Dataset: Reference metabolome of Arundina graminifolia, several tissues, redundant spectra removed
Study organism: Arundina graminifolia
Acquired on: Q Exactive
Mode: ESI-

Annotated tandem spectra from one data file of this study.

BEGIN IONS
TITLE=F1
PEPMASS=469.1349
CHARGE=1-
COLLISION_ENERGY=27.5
59.0138 173 C2H3O2-
61.9882 20
71.0138 52 C3H3O2-
73.0294 74 C3H5O2-
91.0553 89 C7H7-
101.0244 63 C4H5O3-
117.0710 570 C9H9-
118.0744 27
133.0659 22
161.0607 999 C10H9O2-
162.0640 55
205.0504 681 C11H9O4-
206.0539 37
469.1350 157 precursor
END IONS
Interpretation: Likely formula C21H26O12 ([M-H]-, ion C21H25O12-). (p = 0.96)

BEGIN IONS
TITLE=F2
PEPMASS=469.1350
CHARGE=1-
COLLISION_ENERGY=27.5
59.0138 103 C2H3O2-
71.0138 58 C3H3O2-
73.0294 63 C3H5O2-
91.0553 106 C7H7-
101.0243 27
117.0711 534 C9H9-
118.0744 26
161.0608 999 C10H9O2-
162.0642 57
205.0504 638 C11H9O4-
206.0535 42
469.1351 154 precursor
END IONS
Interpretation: Likely formula C21H26O12 ([M-H]-, ion C21H25O12-). (p = 0.96)

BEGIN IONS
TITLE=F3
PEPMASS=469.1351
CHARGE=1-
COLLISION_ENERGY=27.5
59.0138 133 C2H3O2-
71.0138 34
85.0294 35
91.0552 56 C7H7-
113.0245 41 C5H5O3-
117.0710 562 C9H9-
118.0742 28
161.0608 999 C10H9O2-
162.0641 54
205.0506 557 C11H9O4-
206.0539 31
469.1347 77 precursor
END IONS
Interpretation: Likely formula C21H26O12 ([M-H]-, ion C21H25O12-). (p = 0.96)

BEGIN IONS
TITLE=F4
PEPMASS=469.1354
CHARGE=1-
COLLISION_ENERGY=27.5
59.0138 238 C2H3O2-
61.9883 343
71.0138 161 C3H3O2-
73.0294 56 C3H5O2-
85.0293 75 C4H5O2-
89.0245 39
91.0551 55 C7H7-
99.0088 35
101.0243 75 C4H5O3-
113.0246 109 C5H5O3-
115.0551 23
117.0710 452 C9H9-
125.0240 51 C6H5O3-
133.0656 36
143.0347 78 C6H7O4-
161.0608 999 C10H9O2-
162.0638 42
187.0399 78 C11H7O3-
205.0505 529 C11H9O4-
206.0547 21
223.0619 41 C11H11O5-
254.0561 26
269.0810 62
469.1344 133 precursor
END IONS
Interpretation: The ion is C21H25O12-. (p = 0.98)

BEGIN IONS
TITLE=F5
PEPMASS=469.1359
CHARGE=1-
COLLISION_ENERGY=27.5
59.0138 117 C2H3O2-
71.0139 32
73.0295 54 C3H5O2-
91.0553 81 C7H7-
101.0244 27
113.0245 23
117.0711 501 C9H9-
118.0746 25
161.0608 999 C10H9O2-
162.0643 54
187.0395 55
205.0505 555 C11H9O4-
206.0538 30
256.0741 46
271.0980 51 C16H15O4-
433.1499 25
469.1349 78 precursor
END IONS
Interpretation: Likely formula C21H26O12 ([M-H]-, ion C21H25O12-). (p = 0.96)

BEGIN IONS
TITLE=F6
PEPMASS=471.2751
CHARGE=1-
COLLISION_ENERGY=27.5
105.0346 25
132.0218 112
133.0296 131 C8H5O2-
134.0375 153 C8H6O2-•
135.0454 46 C8H7O2-
137.0247 28
160.0166 489
161.0243 84 C9H5O3-
161.0607 23
175.0400 999 C10H7O3-
176.0436 37
193.0504 74 C10H9O4-
287.1288 24
295.2274 98
439.2489 42 C27H35O5- (CH4O lost)
471.2754 504 precursor
END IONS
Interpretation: Likely formula C28H40O6 ([M-H]-, ion C28H39O6-). (p = 0.95).
Chance of each structure for C28H40O6 [M-H]-: COc1cc(C=CC(=O)OCCCCCC=CCC=CCCCCCCCC(=O)O)ccc1O (in silico) 11% | COc1cc(C=CC(=O)OC(C)CCCC=CCC=CCCCCCCCC(=O)O)ccc1O (in silico) 4% | not listed 85%

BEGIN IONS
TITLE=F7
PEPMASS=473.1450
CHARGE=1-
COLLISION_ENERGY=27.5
59.0138 59 C2H3O2-
61.9883 24
71.0138 25
101.0245 20
115.0554 810 C9H7-
116.0588 33
117.0346 24
117.0711 194 C9H9-
123.0453 41 C7H7O2-
143.0502 80 C10H7O-
149.0969 23
161.0607 382 C10H9O2-
187.0400 999 C11H7O3-
188.0434 53
205.0505 135 C11H9O4-
211.0400 65 C13H7O3-
239.0346 31
253.0504 28
254.0582 141 C15H10O4-•
269.0817 142 C16H13O4-
473.1457 83 precursor
END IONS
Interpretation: Likely formula C24H26O10 ([M-H]-, ion C24H25O10-). (p = 0.98)

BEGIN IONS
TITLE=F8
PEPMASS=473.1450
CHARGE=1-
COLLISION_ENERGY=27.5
59.0138 30
115.0554 901 C9H7-
116.0587 38
117.0345 27
117.0710 407 C9H9-
123.0452 53 C7H7O2-
143.0503 82 C10H7O-
161.0608 815 C10H9O2-
162.0642 49
187.0400 999 C11H7O3-
188.0433 56
205.0505 262 C11H9O4-
473.1452 144 precursor
END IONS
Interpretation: Likely formula C24H26O10 ([M-H]-, ion C24H25O10-). (p = 0.99)

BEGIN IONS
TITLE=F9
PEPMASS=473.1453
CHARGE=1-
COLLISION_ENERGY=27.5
59.0137 23
115.0554 780 C9H7-
116.0588 33
117.0347 27
117.0711 123 C9H9-
123.0453 41 C7H7O2-
143.0502 68 C10H7O-
161.0607 253 C10H9O2-
187.0399 999 C11H7O3-
188.0429 52
205.0505 80 C11H9O4-
473.1481 45 precursor
END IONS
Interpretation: Likely formula C24H26O10 ([M-H]-, ion C24H25O10-). (p = 0.99)

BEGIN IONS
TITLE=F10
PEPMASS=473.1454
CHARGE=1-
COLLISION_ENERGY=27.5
59.0138 79 C2H3O2-
61.9883 22
115.0554 821 C9H7-
116.0588 36
117.0346 23
117.0711 41 C9H9-
123.0451 33
143.0503 67 C10H7O-
161.0606 80 C10H9O2-
187.0400 999 C11H7O3-
188.0432 57
205.0505 55 C11H9O4-
473.1479 53 precursor
END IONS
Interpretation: Likely formula C24H26O10 ([M-H]-, ion C24H25O10-). (p = 0.99)

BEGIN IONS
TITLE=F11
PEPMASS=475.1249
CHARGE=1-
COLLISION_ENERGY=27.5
59.0138 212 C2H3O2-
71.0140 25
93.0346 139 C6H5O-
101.0243 23
103.0191 36
119.0503 641 C8H7O-
120.0537 28
131.0139 212
175.0036 710
176.0070 33
189.0195 29
295.0610 999 C17H11O5-
296.0644 85
337.0725 26
415.1031 49
415.2329 30
END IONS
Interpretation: Likely formula C23H24O11 ([M-H]-, ion C23H23O11-). (p = 0.94)

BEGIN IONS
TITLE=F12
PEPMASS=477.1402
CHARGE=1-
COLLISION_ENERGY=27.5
59.0138 413 C2H3O2-
61.9883 141
71.0138 417 C3H3O2-
73.0294 148 C3H5O2-
83.0138 54 C4H3O2-
85.0295 216 C4H5O2-
87.0088 51 C3H3O3-
89.0244 149 C3H5O3-
95.0139 51 C5H3O2-
99.0092 43 C4H3O3-
101.0244 289 C4H5O3-
103.0399 50 C4H7O3-
113.0245 164 C5H5O3-
119.0352 69 C4H7O4-
123.0089 307
124.0167 253 C6H4O3-•
132.0218 207
133.0298 51 C8H5O2-
134.0375 185 C8H6O2-•
135.0450 30
138.0325 112 C7H6O3-•
139.0401 132 C7H7O3-
143.0353 67 C6H7O4-
160.0165 951
161.0246 222 C9H5O3-
161.0453 187 C6H9O5-
163.0613 75 C6H11O5-
175.0399 999 C10H7O3-
176.0445 42
179.0346 32
193.0506 178 C10H9O4-
205.0714 69 C8H13O6-
323.0778 87 C15H15O8-
331.1760 257
337.0923 292
477.1396 747 precursor
END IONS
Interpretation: The ion is C23H25O11-. (p = 0.99)

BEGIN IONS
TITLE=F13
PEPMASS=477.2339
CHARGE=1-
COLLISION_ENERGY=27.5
55.0188 52 C3H3O-
57.0345 59 C3H5O-
59.0138 886 C2H3O2-
61.9883 76
71.0138 999 C3H3O2-
72.9931 62 C2HO3-
73.0295 344 C3H5O2-
81.0346 107 C5H5O-
83.0138 155 C4H3O2-
85.0295 478 C4H5O2-
87.0088 128 C3H3O3-
89.0245 444 C3H5O3-
95.0138 72 C5H3O2-
97.0296 75 C5H5O2-
99.0088 136 C4H3O3-
99.0452 101 C5H7O2-
101.0244 744 C4H5O3-
103.0402 106 C4H7O3-
113.0245 464 C5H5O3-
119.0351 196 C4H7O4-
123.0453 53 C7H7O2-
125.0245 316 C6H5O3-
131.0349 80 C5H7O4-
137.0247 47 C7H5O3-
143.0349 133 C6H7O4-
159.0300 86 C6H7O5-
161.0456 639 C6H9O5-
163.0613 180 C6H11O5-
167.0349 725 C8H7O4-
197.0452 159 C9H9O5-
205.0714 136 C8H13O6-
287.0761 47
331.1761 571 C16H27O7-
332.1804 60
357.0973 134
477.2343 579 precursor
END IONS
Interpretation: Likely formula C22H38O11 ([M-H]-, ion C22H37O11-). Class: Prenol lipids. (p = 0.92)

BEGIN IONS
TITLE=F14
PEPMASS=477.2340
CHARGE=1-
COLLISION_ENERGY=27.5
55.0187 50 C3H3O-
57.0345 50 C3H5O-
58.0059 46
59.0138 999 C2H3O2-
61.9883 63
71.0138 881 C3H3O2-
72.9931 58 C2HO3-
73.0295 311 C3H5O2-
83.0138 99 C4H3O2-
85.0295 436 C4H5O2-
86.0009 36
87.0087 187 C3H3O3-
87.0452 40 C4H7O2-
89.0244 440 C3H5O3-
95.0138 79 C5H3O2-
99.0088 77 C4H3O3-
101.0244 637 C4H5O3-
103.0401 116 C4H7O3-
113.0245 443 C5H5O3-
115.0401 57 C5H7O3-
119.0350 198 C4H7O4-
125.0246 36
131.0350 213 C5H7O4-
143.0350 206 C6H7O4-
159.0298 54 C6H7O5-
161.0455 414 C6H9O5-
163.0612 164 C6H11O5-
179.0563 60 C6H11O6-
191.0350 130 C10H7O4-
205.0715 214 C8H13O6-
221.0665 241 C8H13O7-
297.0767 96
331.1760 382
339.0879 34
367.1240 62
477.2336 396 precursor
END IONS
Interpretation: Likely formula C22H38O11 ([M-H]-, ion C22H37O11-). Class: Prenol lipids. (p = 0.93)

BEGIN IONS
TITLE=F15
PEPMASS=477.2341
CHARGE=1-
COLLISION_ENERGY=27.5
55.0188 34
57.0344 30
58.0060 22
59.0138 999 C2H3O2-
61.9883 173
71.0138 576 C3H3O2-
72.9932 24
73.0294 165 C3H5O2-
83.0139 68 C4H3O2-
85.0295 241 C4H5O2-
87.0088 51 C3H3O3-
89.0245 264 C3H5O3-
95.0138 48 C5H3O2-
97.0294 22
99.0089 70 C4H3O3-
101.0245 357 C4H5O3-
103.0401 37
113.0245 237 C5H5O3-
119.0350 132 C4H7O4-
125.0245 29
131.0351 28
143.0351 59 C6H7O4-
159.0299 45 C6H7O5-
161.0456 364 C6H9O5-
163.0611 29
167.0348 23
179.0564 54 C6H11O6-
205.0720 22
315.0876 23
331.1761 235 C16H27O7-
332.1802 29
387.1089 107
417.2494 164
477.2343 393 precursor
END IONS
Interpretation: The ion is C22H37O11-. Class: Prenol lipids. (p = 1.00)

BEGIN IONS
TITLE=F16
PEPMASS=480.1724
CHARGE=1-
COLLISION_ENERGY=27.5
59.0138 222 C2H3O2-
61.9883 999
71.0138 70 C3H3O2-
73.0295 51 C3H5O2-
83.0139 28
85.0296 30
89.0244 33
101.0246 78 C4H5O3-
113.0245 32
END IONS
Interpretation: The ion is best explained as C19H30NO13-.

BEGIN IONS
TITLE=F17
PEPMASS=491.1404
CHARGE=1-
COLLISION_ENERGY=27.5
59.0138 39
71.0138 32
81.0346 58 C5H5O-
83.0136 93 C4H3O2-
85.0296 39
95.0501 42 C6H7O-
97.0297 38
121.0296 32
123.0454 155 C7H7O2-
125.0245 80 C6H5O3-
135.0452 40 C8H7O2-
137.0246 31
137.0608 67 C8H9O2-
139.0401 69 C7H7O3-
149.0457 154 C5H9O5-
163.0403 40 C9H7O3-
165.0553 51 C9H9O3-
167.0349 271 C8H7O4-
179.0350 61 C9H7O4-
197.0450 36
209.0456 490 C10H9O5-
210.0485 31
221.0456 95 C11H9O5-
235.0611 30
239.0560 149 C11H11O6-
251.0561 999 C12H11O6-
252.0594 66
263.0571 56 C13H11O6-
281.0667 649 C13H13O7-
282.0727 47
293.0663 30
311.0781 176 C14H15O8-
353.0857 53
371.0986 270 C16H19O10-
383.0978 37
491.1413 195 precursor
END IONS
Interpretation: The ion is C20H27O14-. (p = 1.00)

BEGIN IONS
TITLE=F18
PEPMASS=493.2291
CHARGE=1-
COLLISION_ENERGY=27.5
55.0188 35
57.0344 46 C3H5O-
58.0059 37
59.0138 923 C2H3O2-
61.9883 259
71.0138 671 C3H3O2-
72.9931 69 C2HO3-
73.0294 273 C3H5O2-
83.0139 91 C4H3O2-
85.0295 427 C4H5O2-
87.0088 139 C3H3O3-
87.0453 56 C4H7O2-
89.0245 381 C3H5O3-
95.0138 59 C5H3O2-
99.0088 72 C4H3O3-
101.0244 604 C4H5O3-
103.0401 89 C4H7O3-
113.0245 385 C5H5O3-
115.0405 59 C5H7O3-
119.0349 132 C4H7O4-
125.0246 75 C6H5O3-
131.0350 82 C5H7O4-
143.0350 204 C6H7O4-
145.0505 37 C6H9O4-
159.0296 37 C6H7O5-
161.0456 201 C6H9O5-
163.0612 128 C6H11O5-
168.0424 35
179.0554 44
183.0659 44 C9H11O4-
185.1180 64 C10H17O3-
205.0718 238 C8H13O6-
329.1613 64 C16H25O7-
347.1709 892
348.1732 81
493.2289 999 precursor
END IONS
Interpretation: The ion is C22H37O12-. (p = 1.00)
